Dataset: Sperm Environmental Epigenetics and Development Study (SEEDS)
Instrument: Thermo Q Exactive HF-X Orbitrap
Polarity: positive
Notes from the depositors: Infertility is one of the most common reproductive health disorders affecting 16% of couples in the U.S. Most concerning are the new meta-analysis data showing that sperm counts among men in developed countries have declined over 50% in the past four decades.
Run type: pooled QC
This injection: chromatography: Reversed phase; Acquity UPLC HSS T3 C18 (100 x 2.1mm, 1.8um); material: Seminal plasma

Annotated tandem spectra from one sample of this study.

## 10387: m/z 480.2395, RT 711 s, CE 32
{[315.193, 1000] "C18H28NaO3+ (C5H11NO3S lost)",[200.143, 436] "C14H18N+",[462.233, 416],[341.209, 208] "C20H30NaO3+ (C3H9NO3S lost)",[435.217, 174] "C22H36NaO5S+ (CH3NO lost)",[246.151, 162],[375.197, 158] "C20H32NaO3S+ (C3H7NO3 lost)",[189.151, 145] "C13H19N+•",[419.220, 143],[353.197, 98] "C19H29O6+ (C4H10NNaS lost)"}
Assignment: Likely formula C23H39NO6S ([M+Na]+, ion C23H39NNaO6S+).

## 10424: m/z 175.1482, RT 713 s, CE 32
{[175.148, 1000] "C13H19+ (precursor)",[133.101, 213] "C10H13+ (C3H6 lost)",[119.086, 174] "C9H11+ (C4H8 lost)",[161.010, 167],[147.117, 125] "C11H15+ (C2H4 lost)",[98.960, 87],[105.070, 83] "C8H9+ (C5H10 lost)",[93.070, 78] "C7H9+ (C6H10 lost)",[95.085, 65] "C7H11+ (C6H8 lost)",[81.070, 62] "C6H9+ (C7H10 lost)"}
Assignment: The ion is C13H19+.

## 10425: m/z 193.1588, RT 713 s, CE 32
{[193.159, 1000] "C13H21O+ (precursor)",[175.148, 713] "C13H19+ (H2O lost)",[161.012, 338],[84.960, 287],[95.086, 256] "C7H11+ (C6H10O lost)",[133.101, 200] "C10H13+ (C3H8O lost)",[119.086, 199] "C9H11+ (C4H10O lost)",[149.133, 160] "C11H17+ (C2H4O lost)",[109.101, 157] "C8H13+ (C5H8O lost)",[81.070, 151] "C6H9+ (C7H12O lost)"}
Assignment: The ion is C13H21O+. May be an in-source fragment.

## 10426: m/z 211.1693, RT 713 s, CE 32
{[175.148, 1000] "C13H19+ (2 H2O lost)",[95.086, 765] "C7H11+ (C6H12O2 lost)",[109.101, 536] "C8H13+ (C5H10O2 lost)",[193.159, 465] "C13H21O+ (H2O lost)",[81.070, 366] "C6H9+ (C7H14O2 lost)",[133.101, 348] "C10H13+ (C3H10O2 lost)",[83.086, 325] "C6H11+ (C7H12O2 lost)",[119.086, 315],[97.101, 267] "C7H13+ (C6H10O2 lost)",[69.070, 250] "C5H9+ (C8H14O2 lost)"}
Assignment: The ion is C13H23O2+.

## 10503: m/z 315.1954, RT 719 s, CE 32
{[315.196, 1000] "C20H27O3+ (precursor)",[297.185, 414] "C20H25O2+ (H2O lost)",[255.176, 252] "C18H23O+ (C2H4O2 lost)",[269.191, 188] "C19H25O+ (CH2O2 lost)",[185.096, 162] "C13H13O+ (C7H14O2 lost)",[279.175, 104] "C20H23O+ (2 H2O lost)",[143.086, 102] "C11H11+ (C9H16O3 lost)",[199.112, 99] "C14H15O+ (C6H12O2 lost)",[157.102, 97] "C12H13+ (C8H14O3 lost)",[171.081, 92] "C12H11O+ (C8H16O2 lost)"}
Assignment: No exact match. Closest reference: Prostaglandin E2, CCCCCC(O)C=CC1C(O)CC(=O)C1CC=CCCCC(=O)O ([M+H-2H2O]+ 317.2111), shifted by -2.0157 (-H2). 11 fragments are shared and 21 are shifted. Ion formula C20H27O3+. The scaffold is a hypothesis.

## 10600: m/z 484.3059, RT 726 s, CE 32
{[484.305, 1000] "C29H42NO5+ (precursor)",[384.216, 257] "C23H30NO4+ (C6H12O lost)",[338.212, 154] "C22H28NO2+ (C7H14O3 lost)",[438.295, 71],[120.080, 65] "C8H10N+",[235.157, 33] "C14H21NO2+•",[466.294, 26]}
Assignment: Tentative composition C29H42NO5+.

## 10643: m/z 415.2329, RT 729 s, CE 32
{[125.096, 1000] "C8H13O+",[415.233, 852] "C21H35O8+ (precursor)",[97.101, 763] "C7H13+",[189.112, 738] "C9H17O4+",[227.128, 373] "C12H19O4+ (C9H16O4 lost)",[171.102, 271] "C9H15O3+",[83.086, 220] "C6H11+",[55.055, 197] "C4H7+",[107.086, 176] "C8H11+",[397.228, 91]}
Assignment: The ion is C21H35O8+.

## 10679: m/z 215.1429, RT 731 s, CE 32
{[215.144, 1000] "C15H19O+ (precursor)",[159.081, 603] "C11H11O+ (C4H8 lost)",[145.065, 191] "C10H9O+ (C5H10 lost)",[173.096, 128] "C12H13O+ (C3H6 lost)",[131.085, 118] "C10H11+ (C5H8O lost)",[169.101, 89] "C13H13+ (C2H6O lost)",[131.050, 81] "C9H7O+ (C6H12 lost)",[117.070, 76] "C9H9+ (C6H10O lost)",[155.086, 70] "C12H11+ (C3H8O lost)",[197.096, 66]}
Assignment: The ion is C15H19O+.

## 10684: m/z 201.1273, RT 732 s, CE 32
{[201.127, 1000] "C14H17O+ (precursor)",[183.116, 205] "C14H15+ (H2O lost)",[131.086, 182] "C10H11+ (C4H6O lost)",[155.085, 165] "C12H11+ (C2H6O lost)",[159.117, 158] "C12H15+ (C2H2O lost)",[173.133, 140] "C13H17+ (CO lost)",[159.081, 135] "C11H11O+ (C3H6 lost)",[145.101, 120] "C11H13+ (C3H4O lost)",[145.065, 94] "C10H9O+ (C4H8 lost)",[173.096, 91] "C12H13O+ (C2H4 lost)"}
Assignment: The ion is C14H17O+.

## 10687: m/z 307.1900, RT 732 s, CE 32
{[271.169, 1000] "C18H23O2+ (2 H2O lost)",[243.174, 521] "C17H23O+ (CH2O2 + H2O lost)",[131.086, 446] "C10H11+ (C8H16O4 lost)",[261.184, 399],[289.177, 290],[151.112, 281] "C10H15O+ (C8H12O3 lost)",[129.070, 279] "C10H9+ (C8H18O4 lost)",[99.080, 242] "C6H11O+",[173.097, 237] "C12H13O+ (C6H14O3 lost)",[147.081, 234] "C10H11O+ (C8H16O3 lost)"}
Assignment: The ion is C18H27O4+.
Ranked candidates for C18H28O5 [M+H-H2O]+: CCCCCC(=O)CCC1C(=O)CC(O)C1CC=CCC(=O)O (14%); none of these (86%)

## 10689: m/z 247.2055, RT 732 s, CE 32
{[247.206, 1000] "C17H27O+ (precursor)",[229.195, 197] "C17H25+ (H2O lost)",[121.101, 170] "C9H13+ (C8H14O lost)",[93.070, 95] "C7H9+ (C10H18O lost)",[131.086, 92] "C10H11+ (C7H16O lost)",[145.101, 91] "C11H13+ (C6H14O lost)",[149.096, 91] "C10H13O+ (C7H14 lost)",[133.101, 86] "C10H13+ (C7H14O lost)",[163.148, 84] "C12H19+ (C5H8O lost)",[135.117, 70] "C10H15+ (C7H12O lost)"}
Assignment: The ion is C17H27O+.

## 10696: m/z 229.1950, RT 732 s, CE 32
{[229.196, 1000] "C17H25+ (precursor)",[145.101, 303] "C11H13+ (C6H12 lost)",[131.086, 250] "C10H11+ (C7H14 lost)",[159.117, 216] "C12H15+ (C5H10 lost)",[169.101, 130],[173.132, 121] "C13H17+ (C4H8 lost)",[117.070, 111] "C9H9+ (C8H16 lost)",[211.111, 79],[183.116, 68],[145.065, 53]}
Assignment: The ion is C17H25+.

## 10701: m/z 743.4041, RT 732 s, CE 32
{[391.179, 1000] "C24H25NO4+•",[373.169, 564],[409.189, 268] "C25H24F3N2+",[303.163, 185],[355.158, 133],[743.405, 133] "C45H54F3N2O4+ (precursor)",[725.394, 111] "C45H52F3N2O3+ (H2O lost)",[321.176, 90] "C21H22FN2+",[265.067, 86],[165.022, 79]}
Assignment: Level 4: C45H53F3N2O4 | [M+H]+.

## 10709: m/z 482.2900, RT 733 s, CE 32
{[482.290, 1000] "C29H40NO5+ (precursor)",[382.201, 338] "C23H28NO4+ (C6H12O lost)",[210.128, 101] "C15H16N+",[164.071, 84] "C9H10NO2+",[336.196, 82] "C22H26NO2+ (C7H14O3 lost)",[255.125, 75] "C16H17NO2+•",[107.073, 75] "C7H9N+•",[118.065, 56] "C8H8N+",[256.132, 45] "C16H18NO2+",[233.140, 41] "C14H19NO2+•"}
Assignment: The ion is C29H40NO5+.

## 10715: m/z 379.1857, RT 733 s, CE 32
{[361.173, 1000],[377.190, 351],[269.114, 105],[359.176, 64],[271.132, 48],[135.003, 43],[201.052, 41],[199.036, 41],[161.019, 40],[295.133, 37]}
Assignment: Not annotated.

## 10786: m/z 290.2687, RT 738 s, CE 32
{[290.268, 1000] "C16H36NO3+ (precursor)",[242.248, 315] "C15H32NO+ (CH4O2 lost)",[88.076, 66] "C4H10NO+",[122.081, 57] "C4H12NO3+ (C12H24 lost)",[74.060, 43] "C3H8NO+",[118.086, 30] "C5H12NO2+ (C11H24O lost)",[56.050, 28] "C3H6N+",[58.065, 23] "C3H8N+",[57.070, 23] "C4H9+",[272.258, 19] "C16H34NO2+ (H2O lost)"}
Assignment: The ion is C16H36NO3+. Class: Organonitrogen compounds.

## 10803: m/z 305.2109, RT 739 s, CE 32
{[245.190, 1000] "C17H25O+ (C2H4O2 lost)",[218.868, 559],[220.884, 558],[287.202, 527],[227.180, 478] "C17H23+ (C2H6O3 lost)",[269.191, 425] "C19H25O+ (2 H2O lost)",[202.874, 332],[157.101, 275] "C12H13+ (C7H16O3 lost)",[171.116, 275],[219.876, 204]}
Assignment: The ion is C19H29O3+. Another ion of the same compound would help confirm this.

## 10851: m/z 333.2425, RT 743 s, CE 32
{[301.216, 1000] "C20H29O2+ (CH4O lost)",[333.243, 782] "C21H33O3+ (precursor)",[131.086, 226] "C10H11+",[283.206, 181] "C20H27O+ (CH6O2 lost)",[173.132, 171] "C13H17+ (C8H16O3 lost)",[185.133, 127] "C14H17+ (C7H16O3 lost)",[203.143, 127] "C14H19O+ (C7H14O2 lost)",[145.101, 126] "C11H13+ (C10H20O3 lost)",[105.070, 125] "C8H9+",[273.224, 117]}
Assignment: The ion is C21H33O3+.
Ranked candidates: CCCCCC(O)C=CC1C(=O)C=CC1CCCCCCC(=O)OC as [M+H-H2O]+ (20%); CCCCCC=CC=C1C=CC(=O)C1CCCCCCC(=O)OC as [M+H]+ (in silico) (5%); Prostaglandin A1 methyl ester, CCCCCC(O)C=CC1C=CC(=O)C1CCCCCCC(=O)OC as [M+H-H2O]+ (3%); none of these (72%)

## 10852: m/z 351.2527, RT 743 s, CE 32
{[301.217, 1000] "C20H29O2+ (CH6O2 lost)",[274.978, 777],[319.227, 686] "C20H31O3+ (CH4O lost)",[351.257, 570] "C21H35O4+ (precursor)",[333.242, 530] "C21H33O3+ (H2O lost)",[272.983, 386],[93.070, 301] "C7H9+",[291.232, 233] "C19H31O2+ (C2H4O2 lost)",[139.016, 229],[283.204, 207]}
Assignment: The ion is C21H35O4+.

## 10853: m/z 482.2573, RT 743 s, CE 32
{[122.027, 1000] "C3H8NO2S+",[131.086, 384] "C10H11+",[117.070, 341] "C9H9+",[119.086, 328] "C9H11+",[143.086, 324] "C11H11+",[422.177, 322] "C22H30O6S+•",[129.071, 293] "C10H9+",[105.070, 275] "C8H9+",[91.054, 261] "C7H7+",[157.101, 222] "C12H13+"}
Assignment: Likely formula C25H39NO6S ([M+H]+, ion C25H40NO6S+).

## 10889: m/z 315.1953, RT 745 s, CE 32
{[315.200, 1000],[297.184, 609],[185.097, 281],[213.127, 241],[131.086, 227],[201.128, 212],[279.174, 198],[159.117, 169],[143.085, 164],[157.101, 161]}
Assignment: No confident match or formula.

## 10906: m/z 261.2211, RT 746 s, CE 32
{[261.222, 1000] "C18H29O+ (precursor)",[191.143, 289] "C13H19O+ (C5H10 lost)",[83.086, 106] "C6H11+ (C12H18O lost)",[135.013, 102],[133.102, 99],[203.181, 95],[121.065, 90] "C8H9O+ (C10H20 lost)",[243.212, 87],[153.023, 77],[55.055, 68] "C4H7+"}
Assignment: The ion is C18H29O+. Another ion of the same compound would help confirm this.

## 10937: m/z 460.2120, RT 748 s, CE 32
{[414.207, 1000] "C27H28NO3+ (CH2O2 lost)",[432.216, 409] "C27H30NO4+ (CO lost)",[446.235, 21]}
Assignment: C28H30NO5+ fits the precursor and fragments; [M+H]+ of C28H29NO5. Structure not assigned.

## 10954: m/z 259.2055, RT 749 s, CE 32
{[161.132, 1000] "C12H17+ (C6H10O lost)",[105.070, 331] "C8H9+ (C10H18O lost)",[241.195, 279] "C18H25+ (H2O lost)",[259.207, 266] "C18H27O+ (precursor)",[171.117, 53] "C13H15+ (C5H12O lost)",[185.133, 44] "C14H17+ (C4H10O lost)",[129.070, 41] "C10H9+ (C8H18O lost)",[91.054, 38],[199.147, 37],[119.086, 37]}
Assignment: The ion is C18H27O+.

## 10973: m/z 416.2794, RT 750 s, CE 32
{[416.280, 1000] "C25H38NO4+ (precursor)",[289.205, 93] "C18H27NO2+•",[246.148, 79],[233.141, 78] "C14H19NO2+•",[244.206, 69] "C17H26N+ (C8H12O4 lost)",[232.132, 56],[370.274, 38] "C24H36NO2+ (CH2O2 lost)",[189.152, 36] "C13H19N+•",[200.144, 29] "C14H18N+",[201.152, 25] "C14H19N+•"}
Assignment: The ion is C25H38NO4+.

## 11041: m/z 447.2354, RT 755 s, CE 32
{[429.225, 1000] "C23H34NaO6+ (H2O lost)",[341.208, 293] "C20H30NaO3+ (C3H6O4 lost)",[429.356, 66],[385.234, 51] "C22H34NaO4+ (CH2O3 lost)",[80.948, 37],[327.186, 30],[95.929, 27]}
Assignment: Likely formula C23H36O7 ([M+Na]+, ion C23H36NaO7+).

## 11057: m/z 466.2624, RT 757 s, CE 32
{[148.043, 1000] "C5H10NO2S+",[327.231, 616],[466.264, 605] "C25H40NO5S+ (precursor)",[448.248, 361],[301.216, 263] "C20H29O2+ (C5H11NO3S lost)",[131.086, 220] "C10H11+",[105.070, 200] "C8H9+",[157.102, 182] "C12H13+",[132.011, 176] "C4H6NO2S+",[129.071, 176] "C10H9+"}
Assignment: The ion is C25H40NO5S+.

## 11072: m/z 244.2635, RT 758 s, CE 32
{[244.263, 1000] "C15H34NO+ (precursor)",[62.060, 108] "C2H8NO+ (C13H26 lost)",[57.070, 63] "C4H9+ (C11H25NO lost)",[71.086, 49] "C5H11+ (C10H23NO lost)",[85.101, 34] "C6H13+ (C9H21NO lost)",[61.061, 8],[61.069, 6],[226.255, 5]}
Assignment: Likely formula C15H33NO ([M+H]+, ion C15H34NO+).
Ranked candidates for C15H33NO [M+H]+: 2-(tridecan-2-ylamino)ethanol, CCCCCCCCCCCC(C)NCCO (16%); none of these (84%)

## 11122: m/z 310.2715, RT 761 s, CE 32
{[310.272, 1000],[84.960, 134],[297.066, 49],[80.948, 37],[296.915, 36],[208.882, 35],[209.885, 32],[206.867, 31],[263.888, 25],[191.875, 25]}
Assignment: No annotation.

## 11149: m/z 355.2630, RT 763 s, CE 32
{[355.263, 1000] "C24H35O2+ (precursor)",[159.116, 176] "C12H15+ (C12H20O2 lost)",[131.085, 152] "C10H11+",[337.183, 145],[213.164, 136] "C16H21+ (C8H14O2 lost)",[199.147, 121],[81.070, 121] "C6H9+",[119.085, 114] "C9H11+",[107.085, 108] "C8H11+",[95.087, 104]}
Assignment: The ion is C24H35O2+. Class: Steroids and steroid derivatives.
Ranked candidates for C24H38O4 [M+H-2H2O]+: Apocholic acid, CC(CCC(=O)O)C1CCC2=C3CCC4CC(O)CCC4(C)C3CC(O)C21C (10%); none of these (90%)

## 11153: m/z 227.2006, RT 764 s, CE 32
{[141.091, 1000] "C8H13O2+ (C6H14 lost)",[55.055, 323] "C4H7+ (C10H20O2 lost)",[87.044, 225] "C4H7O2+ (C10H20 lost)",[69.034, 223] "C4H5O+ (C10H22O lost)",[84.960, 220],[212.945, 128],[151.149, 125] "C11H19+ (C3H8O2 lost)",[191.178, 105],[95.086, 104] "C7H11+ (C7H16O2 lost)",[109.101, 102] "C8H13+ (C6H14O2 lost)"}
Assignment: Likely formula C14H26O2 ([M+H]+, ion C14H27O2+).

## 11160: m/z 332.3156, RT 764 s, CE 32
{[332.316, 1000] "C19H42NO3+ (precursor)",[270.279, 309] "C17H36NO+ (C2H6O2 lost)",[88.076, 72],[102.091, 46],[315.200, 33],[71.085, 27] "C5H11+",[314.304, 22],[70.065, 22],[297.184, 20],[98.984, 18]}
Assignment: The ion is C19H42NO3+.

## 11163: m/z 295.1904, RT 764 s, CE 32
{[221.117, 1000] "C13H17O3+ (C4H10O lost)",[85.029, 562] "C4H5O2+",[295.186, 334],[101.023, 315] "C4H5O3+ (C13H22O lost)",[193.123, 262] "C12H17O2+ (C5H10O2 lost)",[175.112, 248] "C12H15O+ (C5H12O3 lost)",[239.128, 242] "C13H19O4+ (C4H8 lost)",[139.112, 210] "C9H15O+ (C8H12O3 lost)",[57.070, 197] "C4H9+",[203.107, 107]}
Assignment: Likely formula C17H26O4 ([M+H]+, ion C17H27O4+).

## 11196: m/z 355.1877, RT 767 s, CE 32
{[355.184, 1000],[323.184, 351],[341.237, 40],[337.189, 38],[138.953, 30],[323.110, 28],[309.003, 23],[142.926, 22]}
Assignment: Unknown.

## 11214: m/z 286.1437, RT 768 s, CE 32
{[286.143, 1000] "C17H20NO3+ (precursor)",[201.055, 932] "C12H9O3+ (C5H11N lost)",[268.263, 743],[135.044, 171] "C8H7O2+ (C9H13NO lost)",[84.960, 119],[100.075, 80] "C5H10NO+ (C12H10O2 lost)",[86.060, 71] "C4H8NO+",[112.075, 62] "C6H10NO+ (C11H10O2 lost)",[99.044, 57] "C5H7O2+ (C12H13NO lost)",[240.869, 52]}
Assignment: The ion is C17H20NO3+. Class: Benzodioxoles.

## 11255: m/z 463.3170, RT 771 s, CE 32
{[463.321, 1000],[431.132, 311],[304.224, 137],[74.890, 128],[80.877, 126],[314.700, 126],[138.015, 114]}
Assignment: Not annotated.

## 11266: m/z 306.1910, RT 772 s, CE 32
{[83.086, 1000] "C6H11+",[101.096, 387] "C6H13O+",[55.055, 321] "C4H7+",[289.164, 313] "C14H25O6+ (NH3 lost)",[207.086, 192] "C8H15O6+ (C6H13N lost)",[219.870, 124],[221.886, 93],[203.873, 77],[218.870, 68],[202.869, 65]}
Assignment: Likely formula C14H24O6 ([M+NH4]+, ion C14H28NO6+).
Ranked candidates for C14H24O6 [M+NH4]+: 1,3,10,12-tetraoxacyclooctadecane-2,11-dione, O=C1OCCCCCCOC(=O)OCCCCCCO1 (49%); 6,14-dimethyl-1,3,9,11-tetraoxacyclohexadecane-2,10-dione, CC1CCOC(=O)OCCC(C)CCOC(=O)OCC1 (7%); none of these (44%)

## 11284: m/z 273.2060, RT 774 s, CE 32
{[259.190, 1000] "C14H27O4+ (CH2 lost)",[163.148, 650] "C12H19+ (C3H10O4 lost)",[220.884, 399],[181.159, 396] "C12H21O+ (C3H8O3 lost)",[218.869, 292],[173.133, 292] "C13H17+ (C2H12O4 lost)",[107.086, 228] "C8H11+ (C7H18O4 lost)",[95.085, 199] "C7H11+ (C8H18O4 lost)",[202.873, 184],[81.070, 183] "C6H9+ (C9H20O4 lost)"}
Assignment: Likely formula C15H28O4 ([M+H]+, ion C15H29O4+).
Ranked candidates for C15H28O4 [M+H]+: Dimethyl brassylate, COC(=O)CCCCCCCCCCCC(=O)OC (19%); 13-ethoxy-13-oxotridecanoic acid, CCOC(=O)CCCCCCCCCCCC(=O)O (5%); 14-methoxy-14-oxotetradecanoic acid, COC(=O)CCCCCCCCCCCCC(=O)O (3%); none of these (73%)
